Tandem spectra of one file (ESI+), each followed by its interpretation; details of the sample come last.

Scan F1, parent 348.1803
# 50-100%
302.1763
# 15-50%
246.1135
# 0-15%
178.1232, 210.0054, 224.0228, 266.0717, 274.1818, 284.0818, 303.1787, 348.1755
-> C19H26NO5+; most likely C19H25NO5 as [M+H]+. No structure assigned. Likely class: Carboxylic acids and derivatives. Estimated probability 0.93. It comes off at 12.0 min.
Peak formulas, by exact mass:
  178.1232 = C11H16NO+
  246.1135 = C14H16NO3+
  302.1763 = C18H24NO3+ (CH2O2 lost)

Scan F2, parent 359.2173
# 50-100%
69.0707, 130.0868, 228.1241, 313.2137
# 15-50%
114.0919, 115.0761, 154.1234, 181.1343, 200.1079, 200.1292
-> C17H31N2O6+; most likely C17H30N2O6 as [M+H]+. No structure assigned. Estimated probability 0.85. It comes off at 12.0 min.
Peak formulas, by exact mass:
  69.0707 = C5H9+
  114.0919 = C6H12NO+
  115.0761 = C6H11O2+
  130.0868 = C6H12NO2+
  154.1234 = C9H16NO+
  181.1343 = C10H17N2O+
  200.1292 = C10H18NO3+
  228.1241 = C11H18NO4+
  313.2137 = C16H29N2O4+ (CH2O2 lost)

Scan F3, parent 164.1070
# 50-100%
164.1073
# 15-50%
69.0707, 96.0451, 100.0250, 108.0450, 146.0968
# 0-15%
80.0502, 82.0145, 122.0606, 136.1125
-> Composition C10H14NO+; not identified further. Estimated probability 1.00. It comes off at 11.9 min.
Peak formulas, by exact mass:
  69.0707 = C5H9+ (C5H5NO lost)
  80.0502 = C5H6N+ (C5H8O lost)
  96.0451 = C5H6NO+ (C5H8 lost)
  108.0450 = C6H6NO+ (C4H8 lost)
  122.0606 = C7H8NO+ (C3H6 lost)
  136.1125 = C9H14N+ (CO lost)
  146.0968 = C10H12N+ (H2O lost)
  164.1073 = precursor

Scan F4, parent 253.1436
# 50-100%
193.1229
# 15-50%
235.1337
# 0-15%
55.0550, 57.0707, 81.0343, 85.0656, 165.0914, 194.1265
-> C14H21O4+; most likely C14H20O4 as [M+H]+. No structure assigned. Estimated probability 0.96. It comes off at 11.9 min.
Peak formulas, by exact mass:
  57.0707 = C4H9+
  81.0343 = C5H5O+
  85.0656 = C5H9O+
  165.0914 = C10H13O2+ (C4H8O2 lost)
  193.1229 = C12H17O2+ (C2H4O2 lost)
  235.1337 = C14H19O3+ (H2O lost)

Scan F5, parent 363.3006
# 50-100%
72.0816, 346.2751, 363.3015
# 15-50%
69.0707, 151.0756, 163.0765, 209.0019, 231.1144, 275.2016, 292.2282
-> C22H39N2O2+; most likely C22H38N2O2 as [M+H]+. No structure assigned. Estimated probability 0.78. It comes off at 11.9 min.
Peak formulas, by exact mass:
  69.0707 = C5H9+
  72.0816 = C4H10N+
  151.0756 = C9H11O2+
  163.0765 = C10H11O2+
  275.2016 = C18H27O2+ (C4H12N2 lost)
  292.2282 = C18H30NO2+ (C4H9N lost)
  346.2751 = C22H36NO2+ (NH3 lost)
  363.3015 = precursor

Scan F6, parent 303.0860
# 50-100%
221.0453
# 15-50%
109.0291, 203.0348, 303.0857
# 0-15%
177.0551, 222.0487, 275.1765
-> C16H15O6+; most likely C16H14O6 as [M+H]+. No structure assigned. Estimated probability 0.76. It comes off at 11.7 min.
Peak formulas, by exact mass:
  109.0291 = C6H5O2+
  177.0551 = C10H9O3+
  203.0348 = C11H7O4+
  221.0453 = C11H9O5+ (C5H6O lost)
  303.0857 = precursor

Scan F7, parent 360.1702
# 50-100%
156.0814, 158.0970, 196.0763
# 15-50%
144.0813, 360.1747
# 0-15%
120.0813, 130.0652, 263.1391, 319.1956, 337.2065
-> C22H22N3O2+; most likely C22H21N3O2 as [M+H]+. No structure assigned. Likely class: Indoles and derivatives. Estimated probability 0.99. It comes off at 11.6 min.
Peak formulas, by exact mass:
  120.0813 = C8H10N+
  130.0652 = C9H8N+
  144.0813 = C10H10N+
  156.0814 = C11H10N+
  158.0970 = C11H12N+
  196.0763 = C13H10NO+
  360.1747 = precursor
Possible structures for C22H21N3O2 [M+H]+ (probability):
  Penicimine A, CC1c2[nH]c3ccccc3c2CC2C(=O)NC(Cc3ccccc3)C(=O)N21: 46%
  something else: 54%

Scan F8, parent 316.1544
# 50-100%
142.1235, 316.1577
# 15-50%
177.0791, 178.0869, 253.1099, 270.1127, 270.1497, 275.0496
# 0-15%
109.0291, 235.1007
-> Composition C18H22NO4+; not identified further. Estimated probability 0.97. It comes off at 11.5 min.
Peak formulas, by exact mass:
  109.0291 = C6H5O2+
  142.1235 = C8H16NO+
  177.0791 = C10H11NO2+•
  178.0869 = C10H12NO2+
  235.1007 = C16H13NO+•
  270.1127 = C16H16NO3+ (C2H6O lost)
  270.1497 = C17H20NO2+ (CH2O2 lost)
  316.1577 = precursor
Possible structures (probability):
  Seneciphylline, C=C1CC(=CC)C(=O)OC2CCN3CC=C(COC(=O)C1(C)O)C23 as [M+H-H2O]+: 6%
  Norreticuline, COc1ccc(CC2NCCc3cc(OC)c(O)cc32)cc1O as [M+H]+: 5%
  something else: 89%

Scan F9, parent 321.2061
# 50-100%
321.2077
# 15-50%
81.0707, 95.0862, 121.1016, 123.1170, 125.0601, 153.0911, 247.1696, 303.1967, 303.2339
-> Composition C19H29O4+; not identified further. Estimated probability 1.00. It comes off at 12.1 min.
Peak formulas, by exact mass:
  81.0707 = C6H9+
  95.0862 = C7H11+
  121.1016 = C9H13+
  123.1170 = C9H15+
  125.0601 = C7H9O2+
  153.0911 = C9H13O2+
  247.1696 = C16H23O2+ (C3H6O2 lost)
  303.1967 = C19H27O3+ (H2O lost)
  321.2077 = precursor

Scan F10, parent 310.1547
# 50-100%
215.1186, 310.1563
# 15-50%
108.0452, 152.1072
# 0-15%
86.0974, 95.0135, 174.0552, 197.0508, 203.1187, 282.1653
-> Best formula C18H19N3O2 as [M+H]+; not identified further. It comes off at 11.8 min.
Peak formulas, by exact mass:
  86.0974 = C5H12N+
  95.0135 = C5H3O2+
  108.0452 = C6H6NO+
  152.1072 = C9H14NO+
  174.0552 = C10H8NO2+
  203.1187 = C12H15N2O+
  215.1186 = C13H15N2O+ (C5H5NO lost)
  310.1563 = precursor

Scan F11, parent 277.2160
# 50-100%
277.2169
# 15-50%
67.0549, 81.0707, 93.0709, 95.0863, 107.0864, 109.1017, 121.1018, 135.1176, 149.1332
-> Composition C18H29O2+; not identified further. Estimated probability 1.00. It comes off at 11.9 min.
Peak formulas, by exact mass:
  67.0549 = C5H7+
  81.0707 = C6H9+
  93.0709 = C7H9+
  95.0863 = C7H11+
  107.0864 = C8H11+
  109.1017 = C8H13+
  121.1018 = C9H13+
  135.1176 = C10H15+
  149.1332 = C11H17+
  277.2169 = precursor

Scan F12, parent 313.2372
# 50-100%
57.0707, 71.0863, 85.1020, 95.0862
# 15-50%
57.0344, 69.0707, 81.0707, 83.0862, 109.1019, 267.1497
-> Composition C18H33O4+; not identified further. Estimated probability 0.95. It comes off at 12.1 min.
Peak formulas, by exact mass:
  57.0344 = C3H5O+
  57.0707 = C4H9+
  69.0707 = C5H9+
  71.0863 = C5H11+
  81.0707 = C6H9+
  83.0862 = C6H11+
  85.1020 = C6H13+
  95.0862 = C7H11+
  109.1019 = C8H13+

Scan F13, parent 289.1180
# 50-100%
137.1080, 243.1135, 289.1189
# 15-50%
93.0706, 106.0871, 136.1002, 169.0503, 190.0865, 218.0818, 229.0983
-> C15H17N2O4+ fits the precursor and fragments; [M+H]+ of C15H16N2O4. Structure not assigned. It comes off at 12.0 min.
Peak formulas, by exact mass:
  93.0706 = C7H9+
  136.1002 = C8H12N2+•
  137.1080 = C8H13N2+
  169.0503 = C8H9O4+
  190.0865 = C11H12NO2+ (C4H5NO2 lost)
  218.0818 = C12H12NO3+ (C3H5NO lost)
  229.0983 = C13H13N2O2+ (C2H4O2 lost)
  243.1135 = C14H15N2O2+ (CH2O2 lost)
  289.1189 = precursor

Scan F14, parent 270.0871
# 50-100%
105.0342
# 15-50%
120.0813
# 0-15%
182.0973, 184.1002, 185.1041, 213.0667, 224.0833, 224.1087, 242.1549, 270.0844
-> Best ion formula, uncertain: C14H12N3O3+. Estimated probability 0.62. It comes off at 11.6 min.
Peak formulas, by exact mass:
  105.0342 = C7H5O+
  182.0973 = C13H12N+ (CN2O3 lost)
  213.0667 = C12H9N2O2+ (C2H3NO lost)
  224.0833 = C13H10N3O+ (CH2O2 lost)

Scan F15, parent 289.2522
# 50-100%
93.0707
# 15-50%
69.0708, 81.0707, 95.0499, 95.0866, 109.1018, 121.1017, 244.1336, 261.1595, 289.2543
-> Precursor ion composition C20H33O+; no structure assigned. It comes off at 11.8 min.
Peak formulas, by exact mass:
  69.0708 = C5H9+
  81.0707 = C6H9+
  93.0707 = C7H9+
  95.0499 = C6H7O+
  95.0866 = C7H11+
  109.1018 = C8H13+
  121.1017 = C9H13+
  289.2543 = precursor

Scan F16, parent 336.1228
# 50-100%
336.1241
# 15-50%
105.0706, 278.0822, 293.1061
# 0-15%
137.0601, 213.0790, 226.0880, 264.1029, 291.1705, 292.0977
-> Best ion formula, uncertain: C20H18NO4+. Estimated probability 0.65. It comes off at 12.1 min.
Peak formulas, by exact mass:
  105.0706 = C8H9+
  137.0601 = C8H9O2+
  213.0790 = C13H11NO2+•
  226.0880 = C14H12NO2+
  264.1029 = C17H14NO2+ (C3H4O2 lost)
  278.0822 = C17H12NO3+ (C3H6O lost)
  292.0977 = C18H14NO3+ (C2H4O lost)
  293.1061 = C18H15NO3+•
  336.1241 = precursor

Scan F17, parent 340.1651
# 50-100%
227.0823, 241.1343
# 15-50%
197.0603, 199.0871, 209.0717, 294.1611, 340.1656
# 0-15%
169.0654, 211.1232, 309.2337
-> C19H22N3O3+; most likely C19H21N3O3 as [M+H]+. No structure assigned. Estimated probability 0.84. It comes off at 12.1 min.
Peak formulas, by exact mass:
  169.0654 = C12H9O+
  197.0603 = C13H9O2+
  199.0871 = C12H11N2O+
  209.0717 = C13H9N2O+
  211.1232 = C14H15N2+
  227.0823 = C13H11N2O2+
  241.1343 = C15H17N2O+ (C4H5NO2 lost)
  294.1611 = C18H20N3O+ (CH2O2 lost)
  340.1656 = precursor
Possible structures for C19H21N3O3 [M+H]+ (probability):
  CCC(C)C(NC(=O)c1cc2c([nH]c3ccccc32)c(C)n1)C(=O)O: 7%
  Cc1nc(C(=O)NC(CC(C)C)C(=O)O)cc2c1[nH]c1ccccc12: 5%
  something else: 88%

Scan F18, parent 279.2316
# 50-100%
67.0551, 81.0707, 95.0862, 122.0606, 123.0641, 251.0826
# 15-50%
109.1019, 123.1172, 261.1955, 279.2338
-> Composition C18H31O2+; not identified further. Estimated probability 1.00. It comes off at 12.1 min.
Peak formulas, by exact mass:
  67.0551 = C5H7+
  81.0707 = C6H9+
  95.0862 = C7H11+
  109.1019 = C8H13+
  123.1172 = C9H15+
  279.2338 = precursor

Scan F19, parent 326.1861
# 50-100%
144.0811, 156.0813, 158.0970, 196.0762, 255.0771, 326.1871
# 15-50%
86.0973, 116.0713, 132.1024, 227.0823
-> C19H24N3O2+; most likely C19H23N3O2 as [M+H]+. No structure assigned. Likely class: Indoles and derivatives. Estimated probability 0.99. It comes off at 11.9 min.
Peak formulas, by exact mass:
  86.0973 = C5H12N+
  116.0713 = C5H10NO2+
  132.1024 = C6H14NO2+
  144.0811 = C10H10N+
  156.0813 = C11H10N+
  158.0970 = C11H12N+
  196.0762 = C13H10NO+
  227.0823 = C13H11N2O2+ (C6H13N lost)
  326.1871 = precursor

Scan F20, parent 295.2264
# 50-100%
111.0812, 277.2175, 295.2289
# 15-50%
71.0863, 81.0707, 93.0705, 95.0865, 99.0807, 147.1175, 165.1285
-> C18H30O3, [M+H]+: FA 18:3;O or an isomer (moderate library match). Class: fatty acid. It comes off at 12.1 min.
Peak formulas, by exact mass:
  71.0863 = C5H11+
  81.0707 = C6H9+
  93.0705 = C7H9+
  95.0865 = C7H11+
  99.0807 = C6H11O+
  147.1175 = C11H15+
  165.1285 = C11H17O+
  277.2175 = C18H29O2+ (H2O lost)
  295.2289 = precursor

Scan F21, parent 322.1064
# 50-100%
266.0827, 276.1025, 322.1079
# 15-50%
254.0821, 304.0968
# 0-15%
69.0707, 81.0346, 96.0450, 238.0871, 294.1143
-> Composition C19H16NO4+; not identified further. Estimated probability 0.98. It comes off at 11.9 min.
Peak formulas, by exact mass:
  69.0707 = C5H9+
  81.0346 = C5H5O+
  96.0450 = C5H6NO+
  238.0871 = C15H12NO2+ (C4H4O2 lost)
  254.0821 = C15H12NO3+ (C4H4O lost)
  266.0827 = C16H12NO3+ (C3H4O lost)
  276.1025 = C18H14NO2+ (CH2O2 lost)
  294.1143 = C18H16NO3+ (CO lost)
  322.1079 = precursor

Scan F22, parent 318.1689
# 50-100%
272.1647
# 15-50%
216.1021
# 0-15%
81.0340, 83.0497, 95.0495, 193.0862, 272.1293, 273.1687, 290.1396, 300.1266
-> Composition C18H24NO4+; not identified further. Estimated probability 0.99. It comes off at 11.8 min.
Peak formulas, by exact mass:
  81.0340 = C5H5O+
  83.0497 = C5H7O+
  95.0495 = C6H7O+
  193.0862 = C11H13O3+
  216.1021 = C13H14NO2+
  272.1293 = C16H18NO3+ (C2H6O lost)
  272.1647 = C17H22NO2+ (CH2O2 lost)
  290.1396 = C16H20NO4+ (C2H4 lost)

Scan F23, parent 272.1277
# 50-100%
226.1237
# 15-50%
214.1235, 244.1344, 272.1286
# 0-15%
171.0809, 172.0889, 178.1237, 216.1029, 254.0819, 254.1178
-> Composition C16H18NO3+; not identified further. Estimated probability 1.00. It comes off at 11.7 min.
Peak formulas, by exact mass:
  171.0809 = C12H11O+
  214.1235 = C14H16NO+ (C2H2O2 lost)
  216.1029 = C13H14NO2+ (C3H4O lost)
  226.1237 = C15H16NO+ (CH2O2 lost)
  244.1344 = C15H18NO2+ (CO lost)
  254.1178 = C16H16NO2+ (H2O lost)
  272.1286 = precursor

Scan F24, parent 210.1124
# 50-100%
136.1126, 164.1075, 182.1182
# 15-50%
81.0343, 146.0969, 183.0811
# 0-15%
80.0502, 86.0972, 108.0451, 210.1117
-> Composition C11H16NO3+; not identified further. Likely class: Carboxylic acids and derivatives. Estimated probability 1.00. It comes off at 11.8 min.
Peak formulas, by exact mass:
  80.0502 = C5H6N+
  81.0343 = C5H5O+
  86.0972 = C5H12N+
  108.0451 = C6H6NO+
  136.1126 = C9H14N+ (C2H2O3 lost)
  146.0969 = C10H12N+ (CH2O2 + H2O lost)
  164.1075 = C10H14NO+ (CH2O2 lost)
  182.1182 = C10H16NO2+ (CO lost)
  210.1117 = precursor

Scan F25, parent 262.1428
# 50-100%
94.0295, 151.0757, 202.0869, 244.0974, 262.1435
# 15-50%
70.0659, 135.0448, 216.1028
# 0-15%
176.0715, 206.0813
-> Composition C15H20NO3+; not identified further. Estimated probability 0.95. It comes off at 11.8 min.
Peak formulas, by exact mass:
  70.0659 = C4H8N+
  94.0295 = C5H4NO+
  135.0448 = C8H7O2+
  151.0757 = C9H11O2+
  176.0715 = C10H10NO2+ (C5H10O lost)
  202.0869 = C12H12NO2+ (C3H8O lost)
  206.0813 = C11H12NO3+ (C4H8 lost)
  216.1028 = C13H14NO2+ (C2H6O lost)
  262.1435 = precursor

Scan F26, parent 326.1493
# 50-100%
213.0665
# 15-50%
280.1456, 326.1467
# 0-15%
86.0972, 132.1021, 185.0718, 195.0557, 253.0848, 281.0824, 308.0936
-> C18H20N3O3+; most likely C18H19N3O3 as [M+H]+. No structure assigned. Estimated probability 0.94. It comes off at 12.1 min.
Peak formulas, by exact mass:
  86.0972 = C5H12N+
  132.1021 = C6H14NO2+
  185.0718 = C11H9N2O+
  195.0557 = C12H7N2O+
  213.0665 = C12H9N2O2+
  280.1456 = C17H18N3O+ (CH2O2 lost)
Possible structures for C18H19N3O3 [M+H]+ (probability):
  CC(C)CC(NC(=O)c1cc2c(cn1)[nH]c1ccccc12)C(=O)O: 22%
  CCC(C)C(NC(=O)c1cc2c(cn1)[nH]c1ccccc12)C(=O)O: 18%
  something else: 60%

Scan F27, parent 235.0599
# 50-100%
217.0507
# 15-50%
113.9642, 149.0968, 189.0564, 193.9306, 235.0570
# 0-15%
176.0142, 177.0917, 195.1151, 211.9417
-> Composition C12H11O5+; not identified further. Estimated probability 0.99. It comes off at 11.7 min.
Peak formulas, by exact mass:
  189.0564 = C11H9O3+ (CH2O2 lost)
  217.0507 = C12H9O4+ (H2O lost)

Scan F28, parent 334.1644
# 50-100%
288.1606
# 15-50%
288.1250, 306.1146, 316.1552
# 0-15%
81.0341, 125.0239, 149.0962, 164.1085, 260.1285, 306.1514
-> C18H24NO5+; most likely C18H23NO5 as [M+H]+. No structure assigned. Estimated probability 0.83. It comes off at 11.6 min.
Peak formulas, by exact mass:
  81.0341 = C5H5O+
  125.0239 = C6H5O3+
  149.0962 = C10H13O+
  164.1085 = C10H14NO+
  260.1285 = C15H18NO3+ (C3H6O2 lost)
  288.1250 = C16H18NO4+ (C2H6O lost)
  288.1606 = C17H22NO3+ (CH2O2 lost)
  316.1552 = C18H22NO4+ (H2O lost)

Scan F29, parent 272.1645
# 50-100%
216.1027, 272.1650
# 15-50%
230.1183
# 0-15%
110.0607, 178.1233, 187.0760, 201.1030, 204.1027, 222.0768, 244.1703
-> Composition C17H22NO2+; not identified further. Estimated probability 0.91. It comes off at 11.9 min.
Peak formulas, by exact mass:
  110.0607 = C6H8NO+
  178.1233 = C11H16NO+ (C6H6O lost)
  187.0760 = C12H11O2+ (C5H11N lost)
  204.1027 = C12H14NO2+ (C5H8 lost)
  216.1027 = C13H14NO2+ (C4H8 lost)
  230.1183 = C14H16NO2+ (C3H6 lost)
  244.1703 = C16H22NO+ (CO lost)
  272.1650 = precursor

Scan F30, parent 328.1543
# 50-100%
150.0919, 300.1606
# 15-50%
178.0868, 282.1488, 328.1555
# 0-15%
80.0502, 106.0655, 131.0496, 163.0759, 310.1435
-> Composition C19H22NO4+; not identified further. Estimated probability 0.99. It comes off at 12.0 min.
Peak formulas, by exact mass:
  80.0502 = C5H6N+
  106.0655 = C7H8N+
  131.0496 = C9H7O+
  150.0919 = C9H12NO+
  163.0759 = C10H11O2+
  178.0868 = C10H12NO2+
  300.1606 = C18H22NO3+ (CO lost)
  328.1555 = precursor

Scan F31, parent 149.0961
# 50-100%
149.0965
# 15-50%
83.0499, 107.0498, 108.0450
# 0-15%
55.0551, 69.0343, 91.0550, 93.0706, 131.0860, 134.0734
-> Composition C10H13O+; not identified further. Estimated probability 1.00. It comes off at 11.8 min.
Peak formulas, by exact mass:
  55.0551 = C4H7+ (C6H6O lost)
  69.0343 = C4H5O+ (C6H8 lost)
  83.0499 = C5H7O+ (C5H6 lost)
  91.0550 = C7H7+ (C3H6O lost)
  93.0706 = C7H9+ (C3H4O lost)
  107.0498 = C7H7O+ (C3H6 lost)
  131.0860 = C10H11+ (H2O lost)
  134.0734 = C9H10O+•
  149.0965 = precursor

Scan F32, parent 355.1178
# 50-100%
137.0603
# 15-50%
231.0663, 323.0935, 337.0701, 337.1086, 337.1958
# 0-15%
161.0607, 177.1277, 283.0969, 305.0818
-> C20H19O6+; most likely C20H18O6 as [M+H]+. No structure assigned. Estimated probability 0.93. It comes off at 11.5 min.
Peak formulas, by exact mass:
  137.0603 = C8H9O2+
  161.0607 = C10H9O2+
  231.0663 = C13H11O4+
  283.0969 = C17H15O4+ (C3H4O2 lost)
  305.0818 = C19H13O4+ (CH6O2 lost)
  323.0935 = C19H15O5+ (CH4O lost)
  337.1086 = C20H17O5+ (H2O lost)

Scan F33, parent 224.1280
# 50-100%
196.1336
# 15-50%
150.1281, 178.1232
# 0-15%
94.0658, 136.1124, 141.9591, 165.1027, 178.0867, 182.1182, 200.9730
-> Composition C12H18NO3+; not identified further. Likely class: Carboxylic acids and derivatives. Estimated probability 1.00. It comes off at 12.1 min.
Peak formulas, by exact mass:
  94.0658 = C6H8N+
  136.1124 = C9H14N+ (C3H4O3 lost)
  150.1281 = C10H16N+ (C2H2O3 lost)
  178.0867 = C10H12NO2+ (C2H6O lost)
  178.1232 = C11H16NO+ (CH2O2 lost)
  182.1182 = C10H16NO2+ (C2H2O lost)
  196.1336 = C11H18NO2+ (CO lost)

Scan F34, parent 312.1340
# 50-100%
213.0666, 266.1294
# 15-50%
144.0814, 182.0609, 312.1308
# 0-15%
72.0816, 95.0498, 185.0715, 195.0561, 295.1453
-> Ion C17H18N3O3+; neutral C17H17N3O3, RDBE 11; structure open. It comes off at 11.6 min.
Peak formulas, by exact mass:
  72.0816 = C4H10N+
  95.0498 = C6H7O+
  144.0814 = C10H10N+
  182.0609 = C12H8NO+
  185.0715 = C11H9N2O+
  195.0561 = C12H7N2O+
  213.0666 = C12H9N2O2+ (C5H9NO lost)
  266.1294 = C16H16N3O+ (CH2O2 lost)

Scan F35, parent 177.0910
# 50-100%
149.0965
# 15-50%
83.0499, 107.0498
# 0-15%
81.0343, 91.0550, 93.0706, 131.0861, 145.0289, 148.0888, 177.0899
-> Composition C11H13O2+; not identified further. Estimated probability 0.99. It comes off at 11.8 min.
Peak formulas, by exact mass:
  81.0343 = C5H5O+ (C6H8O lost)
  83.0499 = C5H7O+ (C6H6O lost)
  91.0550 = C7H7+ (C4H6O2 lost)
  93.0706 = C7H9+ (C4H4O2 lost)
  107.0498 = C7H7O+ (C4H6O lost)
  131.0861 = C10H11+ (CH2O2 lost)
  149.0965 = C10H13O+ (CO lost)
  177.0899 = precursor

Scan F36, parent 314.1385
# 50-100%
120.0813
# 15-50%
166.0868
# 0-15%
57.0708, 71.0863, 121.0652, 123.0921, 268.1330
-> C18H20NO4+; most likely C18H19NO4 as [M+H]+. No structure assigned. Likely class: Carboxylic acids and derivatives. Estimated probability 0.95. It comes off at 11.8 min.
Peak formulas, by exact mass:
  57.0708 = C4H9+
  120.0813 = C8H10N+
  166.0868 = C9H12NO2+
Possible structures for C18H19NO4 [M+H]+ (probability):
  O=C(NC(Cc1ccccc1)C(=O)O)C(O)Cc1ccccc1 (in silico): 14%
  O=C(O)C(Cc1ccccc1)NC1OC(=O)C2C3C=CC(C3)C12: 5%
  something else: 81%

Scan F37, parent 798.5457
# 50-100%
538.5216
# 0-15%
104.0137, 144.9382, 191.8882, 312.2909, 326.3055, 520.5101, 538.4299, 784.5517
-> C40H81NO12P+; most likely C40H80NO12P as [M+H]+. No structure assigned. Likely class: Sphingolipids. Estimated probability 0.94. It comes off at 12.1 min.
Peak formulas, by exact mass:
  312.2909 = C19H38NO2+
  520.5101 = C34H66NO2+
  538.5216 = C34H68NO3+

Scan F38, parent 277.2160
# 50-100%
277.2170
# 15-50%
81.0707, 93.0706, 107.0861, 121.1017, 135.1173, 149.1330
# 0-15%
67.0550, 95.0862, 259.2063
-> Composition C18H29O2+; not identified further. Estimated probability 1.00. It comes off at 11.5 min.
Peak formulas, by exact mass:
  67.0550 = C5H7+
  81.0707 = C6H9+
  93.0706 = C7H9+
  95.0862 = C7H11+
  107.0861 = C8H11+
  121.1017 = C9H13+
  135.1173 = C10H15+
  149.1330 = C11H17+
  259.2063 = C18H27O+ (H2O lost)
  277.2170 = precursor

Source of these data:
Source given for the study: cereal vinegar sediment (food)
MS platform: Q Exactive HF-X
Material: cereal vinegar sediment
Method: positive mode, HSS T3, Q Exactive HF-X
Extract: 80% methanol
Study: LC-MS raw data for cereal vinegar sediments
Keywords: cereal vinegar sediment, LC-MS
Repository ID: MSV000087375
